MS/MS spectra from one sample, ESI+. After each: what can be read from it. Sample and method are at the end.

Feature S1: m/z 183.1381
mid: m/z 123.081 [C8H11O+] 165.091 141.127 [C9H17O+] 125.096 [C8H13O+] 81.070 [C6H9+] 109.101 [C8H13+] 113.964 89.060 107.086 [C8H11+] 119.086 [C9H11+]
high: m/z 123.117 [C9H15+] 109.065 [C7H9O+] 95.086 [C7H11+] 137.096 [C9H13O+]
Result: Composition C11H19O2+; not identified further. Confidence 1.00. Observed at 298 s.

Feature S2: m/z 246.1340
low: m/z 229.107 [C11H17O5+] 81.070 [C6H9+] 193.122 111.044 [C6H7O2+] 187.097 [C9H15O4+] 141.091 [C8H13O2+] 135.080 [C9H11O+] 127.075 211.133 151.075 123.117
mid: m/z 123.080 [C8H11O+]
high: m/z 169.086 [C9H13O3+] 109.065 [C7H9O+]
Result: Likely formula C11H16O5 ([M+NH4]+, ion C11H20NO5+). Confidence 0.99. Observed at 317 s.

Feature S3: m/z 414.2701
low: m/z 333.133 361.128 315.123 397.148 159.102 [C8H15O3+] 351.144 99.044 [C5H7O2+] 87.044 [C4H7O2+] 287.128 343.118
mid: m/z 89.060 [C4H9O2+] 133.086 [C6H13O3+] 379.139
high: m/z 115.075 [C6H11O2+]
Result: Likely formula C18H36O9 ([M+NH4]+, ion C18H40NO9+). Confidence 0.98. Observed at 277 s.
Ranked candidates for C18H36O9 [M+NH4]+: C=COCCOCCOCCOCCOCCOCCOCCOCCO 0.24; not listed 0.76

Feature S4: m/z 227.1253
low: m/z 121.101 [C9H13+] 163.112 93.070 [C7H9+] 99.044 [C5H7O2+] 95.086 [C7H11+] 107.086 [C8H11+] 119.086 [C9H11+] 81.070 [C6H9+] 79.054 [C6H7+] 109.065 [C7H9O+] 209.117 91.054 [C7H7+]
mid: m/z 123.081 [C8H11O+]
high: m/z 227.126 [C10H20NaO4+ precursor]
Result: Likely formula C10H20O4 ([M+Na]+, ion C10H20NaO4+). Another ion of the same compound would help confirm this. Confidence 0.90. Observed at 274 s.

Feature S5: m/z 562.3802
low: m/z 177.112 [C8H17O4+] 147.102 [C7H15O3+] 103.075 [C5H11O2+] 99.081 [C6H11O+] 191.128 [C9H19O4+] 101.060 [C5H9O2+] 131.070 [C6H11O3+] 143.107 545.324 81.070
mid: m/z 103.039 [C4H7O3+] 87.044 [C4H7O2+]
high: m/z 89.060 [C4H9O2+] 133.086 [C6H13O3+]
Result: Likely formula C25H52O12 ([M+NH4]+, ion C25H56NO12+). Likely class: Organooxygen compounds. Confidence 0.96. Observed at 321 s.
Ranked candidates for C25H52O12 [M+NH4]+: CC(C)OCCOCCOCCOCCOCCOCCOCCOCCOCCOCCOCCO 0.06; CCOCCOCCOCCOCCOCCOCCOCCOCCOCCOCCOCCOC 0.05; CC(COCCOCCOCCOCCOCCO)OCC(C)OCC(C)OCCOCCOCCO (in silico) 0.04; not listed 0.85

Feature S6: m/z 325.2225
mid: m/z 133.086 [C6H13O3+] 261.113 103.076 [C5H11O2+] 307.120 279.122 215.107 233.117 289.108 243.102 173.096 [C12H13O+] 325.219 [C15H33O7+ precursor] 219.101 187.111
high: m/z 89.060 [C4H9O2+]
Result: Likely formula C15H32O7 ([M+H]+, ion C15H33O7+). Confidence 0.94. Observed at 268 s.

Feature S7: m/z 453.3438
low: m/z 226.191 [C12H24N3O+] 182.154 [C11H20NO+] 336.228 [C18H30N3O3+] 326.280 [C18H36N3O2+] 139.086 [C7H11N2O+] 128.071 [C6H10NO2+] 83.086 [C6H11+] 228.159 [C12H22NO3+] 111.044 [C6H7O2+]
mid: m/z 435.333 [C24H43N4O3+] 100.112 [C6H14N+] 209.165 [C12H21N2O+] 210.149 [C12H20NO2+]
high: m/z 453.343 [C24H45N4O4+ precursor]
Result: Composition C24H45N4O4+; not identified further. Likely class: Lactams. Confidence 1.00. Observed at 281 s.

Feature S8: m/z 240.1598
low: m/z 126.091 [C7H12NO+] 176.143 [C12H18N+] 152.107 [C9H14NO+] 205.086 159.117 [C12H15+] 194.116
mid: m/z 223.097 96.081 [C6H10N+] 145.101 [C11H13+] 240.162 [C13H22NO3+ precursor] 94.065 [C6H8N+]
high: m/z 204.138 [C13H18NO+] 222.149 [C13H20NO2+] 222.113
Result: Composition C13H22NO3+; not identified further. Confidence 1.00. Observed at 261 s.

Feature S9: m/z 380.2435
low: m/z 133.086 180.138 [C11H18NO+] 177.112 80.055 90.063 102.068 210.149 [C12H20NO2+] 134.089 87.044 [C4H7O2+] 363.142 124.081 162.128 [C11H16N+]
mid: m/z 89.060
high: m/z 380.244 [C21H34NO5+ precursor]
Result: Best ion formula, uncertain: C21H34NO5+. Confidence 0.67. Observed at 299 s.

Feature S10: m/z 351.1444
mid: m/z 259.133 [C16H19O3+] 315.160 245.117 [C15H17O3+] 315.123 [C18H19O5+] 269.118 [C17H17O3+] 243.139 [C16H19O2+] 199.112 [C14H15O+] 227.108 [C15H15O2+]
high: m/z 351.143 [C18H23O7+ precursor] 333.134 [C18H21O6+] 287.128 [C17H19O4+] 333.171 305.139 [C17H21O5+] 241.123 [C16H17O2+]
Result: Composition C18H23O7+; not identified further. Confidence 1.00. Observed at 313 s.

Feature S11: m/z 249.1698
low: m/z 117.091 [C6H13O2+] 133.086 [C6H13O3+] 87.081 173.117 231.160
mid: m/z 97.065 [C6H9O+] 75.044 [C3H7O2+]
high: m/z 115.075 [C6H11O2+]
Result: Likely formula C12H24O5 ([M+H]+, ion C12H25O5+). Confidence 0.99. Observed at 269 s.

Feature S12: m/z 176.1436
mid: m/z 176.143 [C12H18N+ precursor] 83.086 [C6H11+]
high: m/z 94.065 [C6H8N+] 120.081 [C8H10N+]
Result: Composition C12H18N+; not identified further. Confidence 1.00. Observed at 308 s.

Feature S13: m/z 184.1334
mid: m/z 93.070 [C7H9+] 97.101 [C7H13+] 81.070 [C6H9+] 156.138 [C9H18NO+] 79.054 [C6H7+] 97.065 [C6H9O+] 95.086 [C7H11+] 149.096 [C10H13O+] 107.086 [C8H11+] 100.076
high: m/z 121.101 [C9H13+] 184.133 [C10H18NO2+ precursor] 138.128 [C9H16N+] 139.112 [C9H15O+]
Result: Level 3: related to the [M+H-H2O]+ ion of Sebacic acid, O=C(O)CCCCCCCCC(=O)O, with +HN -O (-0.9840 Da). 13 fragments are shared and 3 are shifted. Ion formula C10H18NO2+. The link is tentative. Observed at 300 s.

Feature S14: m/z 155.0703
low: m/z 137.096 123.080 81.070 [C6H9+] 109.065 [C7H9O+] 113.964 119.086 99.044 [C5H7O2+]
mid: m/z 95.086 83.049 [C5H7O+] 109.101 113.060 [C6H9O2+] 111.044 [C6H7O2+] 127.075 [C7H11O2+]
high: m/z 155.070 [C8H11O3+ precursor]
Result: Composition C8H11O3+; not identified further. Possibly formed in the source. Confidence 0.99. Observed at 280 s.

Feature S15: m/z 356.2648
mid: m/z 321.134 339.238 [C16H35O7+] 339.144 161.117 [C8H17O3+] 303.123 275.128 207.159 [C10H23O4+] 117.091 [C6H13O2+] 293.139 101.060 [C5H9O2+] 303.159
high: m/z 103.075 [C5H11O2+] 89.060 [C4H9O2+] 147.102 [C7H15O3+]
Result: Likely formula C16H34O7 ([M+NH4]+, ion C16H38NO7+). Likely class: Organooxygen compounds. Confidence 0.96. Observed at 305 s.

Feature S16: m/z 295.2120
low: m/z 249.110 277.108 189.091 175.112 159.117 [C12H15+] 231.137 161.097 [C11H13O+] 119.086 [C9H11+]
mid: m/z 117.091 [C6H13O2+] 231.102 161.117 [C8H17O3+] 277.149 203.107
high: m/z 103.075 [C5H11O2+]
Result: Likely formula C14H30O6 ([M+H]+, ion C14H31O6+). Confidence 0.93. Observed at 292 s.

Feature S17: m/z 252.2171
low: m/z 101.096 [C6H13O+] 234.113 206.119 83.086 [C6H11+] 192.103 207.102 234.128
mid: m/z 133.086 [C6H13O3+] 101.060 [C5H9O2+] 145.122 252.217 [C12H30NO4+ precursor]
high: m/z 207.159 [C10H23O4+] 89.060 [C4H9O2+] 151.097 [C6H15O4+]
Result: Likely formula C12H26O4 ([M+NH4]+, ion C12H30NO4+). Likely class: Organooxygen compounds. Confidence 0.94. Observed at 320 s.

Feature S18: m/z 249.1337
low: m/z 97.065 [C6H9O+]
mid: m/z 87.044 [C4H7O2+] 143.070 [C7H11O3+] 161.081 [C7H13O4+] 187.097 [C9H15O4+] 155.070 [C8H11O3+] 217.110 129.055 [C6H9O3+] 173.081 [C8H13O4+] 126.091 124.076 83.049 [C5H7O+]
high: m/z 111.044 [C6H7O2+] 115.075 [C6H11O2+]
Result: Likely formula C11H20O6 ([M+H]+, ion C11H21O6+). Confidence 0.99. Observed at 292 s.

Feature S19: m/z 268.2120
low: m/z 161.117 207.159 [C10H23O4+] 133.086 [C6H13O3+] 151.097 [C6H15O4+] 250.146 145.122 190.122 222.148 251.129
mid: m/z 89.060 [C4H9O2+] 251.186 [C12H27O5+]
high: m/z 117.091 [C6H13O2+]
Result: Likely formula C12H26O5 ([M+NH4]+, ion C12H30NO5+). Confidence 0.98. Observed at 319 s.
Ranked candidates for C12H26O5 [M+NH4]+: 3,6,9,12,15-Pentaoxaheptadecane, CCOCCOCCOCCOCCOCC 0.27; not listed 0.73

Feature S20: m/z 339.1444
mid: m/z 261.112 [C15H17O4+] 233.117 [C14H17O3+] 247.133 [C15H19O3+] 173.096 [C12H13O+] 159.117 [C12H15+]
high: m/z 321.134 [C17H21O6+] 275.128 [C16H19O4+] 339.144 [C17H23O7+ precursor] 303.123 [C17H19O5+] 257.117 [C16H17O3+] 229.123 [C15H17O2+] 215.106 [C14H15O2+] 187.112 [C13H15O+] 293.139 [C16H21O5+]
Result: Likely formula C17H22O7 ([M+H]+, ion C17H23O7+). Confidence 0.95. Observed at 288 s.

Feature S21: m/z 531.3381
low: m/z 177.112 [C8H17O4+] 87.044 [C4H7O2+] 81.070 [C6H9+] 143.107 [C8H15O2+] 187.133 [C10H19O3+] 195.123 [C8H19O5+] 239.149 [C10H23O6+] 131.070 [C6H11O3+] 531.340 [C24H51O12+ precursor] 151.097 107.085
mid: m/z 99.080 [C6H11O+]
high: m/z 89.060 [C4H9O2+] 133.086 [C6H13O3+]
Result: Composition C24H51O12+; not identified further. Likely class: Organooxygen compounds. Confidence 0.98. Observed at 316 s.

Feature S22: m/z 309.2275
low: m/z 217.122 291.160 291.124 245.154 203.107 263.128 273.113 199.112 309.226 [C15H33O6+ precursor] 273.149 159.117 [C12H15+]
mid: m/z 175.133 [C9H19O3+] 245.118
high: m/z 117.091 [C6H13O2+]
Result: Likely formula C15H32O6 ([M+H]+, ion C15H33O6+). Confidence 0.98. Observed at 323 s.

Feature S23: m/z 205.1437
low: m/z 159.117 159.081 145.101 107.086 [C8H11+] 131.085 75.044 [C3H7O2+] 163.112 105.070 [C8H9+] 87.081 [C5H11O+] 121.101 [C9H13+] 119.086 [C9H11+] 79.054 [C6H7+]
high: m/z 115.075 [C6H11O2+] 97.065 [C6H9O+]
Result: Likely formula C10H20O4 ([M+H]+, ion C10H21O4+). Confidence 0.95. Observed at 274 s.

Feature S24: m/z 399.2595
low: m/z 87.044 [C4H7O2+] 81.070 [C6H9+] 151.097 [C6H15O4+] 143.107 [C8H15O2+] 399.260 [C18H39O9+ precursor] 231.159 249.170 [C12H25O5+] 364.146 317.139 363.145 335.150
mid: m/z 99.081 [C6H11O+]
high: m/z 133.086 [C6H13O3+] 89.060 [C4H9O2+]
Result: Composition C18H39O9+; not identified further. Likely class: Organooxygen compounds. Confidence 1.00. Observed at 285 s.

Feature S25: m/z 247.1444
low: m/z 174.091 [C11H12NO+] 174.128 [C12H16N+] 212.107 [C14H14NO+] 176.107 [C11H14NO+] 188.107 [C12H14NO+] 159.117 [C12H15+] 187.112 200.094 148.112 218.105 229.137
mid: m/z 230.118 [C14H16NO2+]
high: m/z 202.123 [C13H16NO+] 247.145 [C14H19N2O2+ precursor]
Result: Composition C14H19N2O2+; not identified further. Confidence 1.00. Observed at 303 s.

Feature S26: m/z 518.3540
low: m/z 177.112 [C8H17O4+] 103.075 [C5H11O2+] 87.044 [C4H7O2+] 103.039 [C4H7O3+] 191.128 [C9H19O4+] 99.080 [C6H11O+] 101.060 [C5H9O2+] 143.107 [C8H15O2+] 131.070 81.070 187.133
mid: m/z 147.102 [C7H15O3+]
high: m/z 89.060 [C4H9O2+] 133.086 [C6H13O3+]
Result: Likely formula C23H48O11 ([M+NH4]+, ion C23H52NO11+). Likely class: Organooxygen compounds. Confidence 0.95. Observed at 315 s.

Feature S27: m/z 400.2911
mid: m/z 147.102 [C7H15O3+] 365.162 117.055 [C5H9O3+] 383.264 [C18H39O8+] 347.151 115.075 [C6H11O2+] 191.128 [C9H19O4+] 319.156 383.061 75.044 [C3H7O2+] 301.145
high: m/z 89.060 [C4H9O2+] 103.075 [C5H11O2+] 133.086 [C6H13O3+]
Result: Likely formula C18H38O8 ([M+NH4]+, ion C18H42NO8+). Likely class: Organooxygen compounds. Confidence 0.96. Observed at 310 s.

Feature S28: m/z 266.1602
mid: m/z 202.123 173.081 [C8H13O4+] 155.070 [C8H11O3+] 129.055 [C6H9O3+] 101.060 [C5H9O2+] 102.055
high: m/z 217.107 [C10H17O5+] 111.044 [C6H7O2+] 248.128 143.070 [C7H11O3+] 187.097 [C9H15O4+] 161.081 [C7H13O4+] 115.075 [C6H11O2+] 188.107
Result: Composition C11H24NO6+; not identified further. Confidence 1.00. Observed at 292 s.

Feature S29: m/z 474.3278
low: m/z 177.112 [C8H17O4+] 191.128 [C9H19O4+] 87.044 [C4H7O2+] 103.039 [C4H7O3+] 101.060 [C5H9O2+] 457.307 143.107 [C8H15O2+] 99.081 [C6H11O+] 131.070 81.070
mid: m/z 103.075 [C5H11O2+] 147.102 [C7H15O3+]
high: m/z 89.060 [C4H9O2+] 133.086 [C6H13O3+]
Result: Likely formula C21H44O10 ([M+NH4]+, ion C21H48NO10+). Likely class: Organooxygen compounds. Confidence 0.96. Observed at 305 s.
Ranked candidates for C21H44O10 [M+NH4]+: CCOCCOCCOCCOCCOCCOCCOCCOCCOCCOC 0.12; not listed 0.88

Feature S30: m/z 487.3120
low: m/z 177.112 [C8H17O4+] 187.133 [C10H19O3+] 239.148 487.309 [C22H47O11+ precursor] 231.160 [C12H23O4+] 195.122 [C8H19O5+] 151.097 [C6H15O4+] 107.071
mid: m/z 99.081 [C6H11O+] 143.107 [C8H15O2+] 81.070 [C6H9+] 87.044 [C4H7O2+]
high: m/z 89.060 [C4H9O2+] 133.086 [C6H13O3+]
Result: Composition C22H47O11+; not identified further. Confidence 0.98. Observed at 307 s.

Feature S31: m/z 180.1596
low: m/z 152.071 124.076 89.060 [C4H9O2+] 105.070 162.053 110.060 99.081
mid: m/z 117.091 [C6H13O2+]
high: m/z 131.107 [C7H15O2+] 163.133 [C8H19O3+]
Result: Likely formula C8H18O3 ([M+NH4]+, ion C8H22NO3+). Confidence 0.92. Observed at 278 s.

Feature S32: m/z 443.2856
low: m/z 187.133 [C10H19O3+] 195.123 [C8H19O5+] 443.288 [C20H43O10+ precursor] 151.097 [C6H15O4+] 107.070 [C4H11O3+] 408.136 109.065 [C7H9O+]
mid: m/z 99.081 [C6H11O+] 143.107 [C8H15O2+] 81.070 [C6H9+] 87.044 [C4H7O2+] 177.112 [C8H17O4+]
high: m/z 89.060 [C4H9O2+] 133.086 [C6H13O3+]
Result: Likely formula C20H42O10 ([M+H]+, ion C20H43O10+). Confidence 0.95. Observed at 297 s.
Ranked candidates for C20H42O10 [M+H]+: CCC(CO)(COCCOCCOCCO)COCCOCCOCCOCCO (in silico) 0.08; CCC(COCCOCCO)(COCCOCCO)COCCOCCOCCO 0.07; CCC(O)COCCOCCOCCOCCOCCOCCOCCOCCO 0.04; OCCOCCOCCOCCOCCCCC(O)COCCOCCOCCO (in silico) 0.03; not listed 0.78

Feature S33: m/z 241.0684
low: m/z 121.101 149.096 109.065 [C7H9O+] 145.101 191.107 83.049 [C5H7O+]
mid: m/z 159.065 [C7H11O4+] 99.044 [C5H7O2+] 127.075 [C7H11O2+] 123.080 [C8H11O+] 163.112 183.102
high: m/z 181.047 [C7H10NaO4+] 241.068 [C9H14NaO6+ precursor]
Result: Likely formula C9H14O6 ([M+Na]+, ion C9H14NaO6+). Confidence 0.99. Observed at 302 s.
Ranked candidates for C9H14O6 [M+Na]+: triacetin, CC(=O)OCC(COC(C)=O)OC(C)=O 0.20; 1,1-diacetyloxypropan-2-yl acetate, CC(=O)OC(C)C(OC(C)=O)OC(C)=O 0.08; not listed 0.72

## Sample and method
Source given for the study: environmental samples
MS platform: Q Exactive
Preparation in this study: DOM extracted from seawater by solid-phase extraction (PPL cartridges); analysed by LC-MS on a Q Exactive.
Sample: extract: solid-phase extraction (PPL); method: Q Exactive LC-MS; setting: coral reef; material: coral reef seawater dissolved organic matter
Project: DOM - Curacao Coral Reef
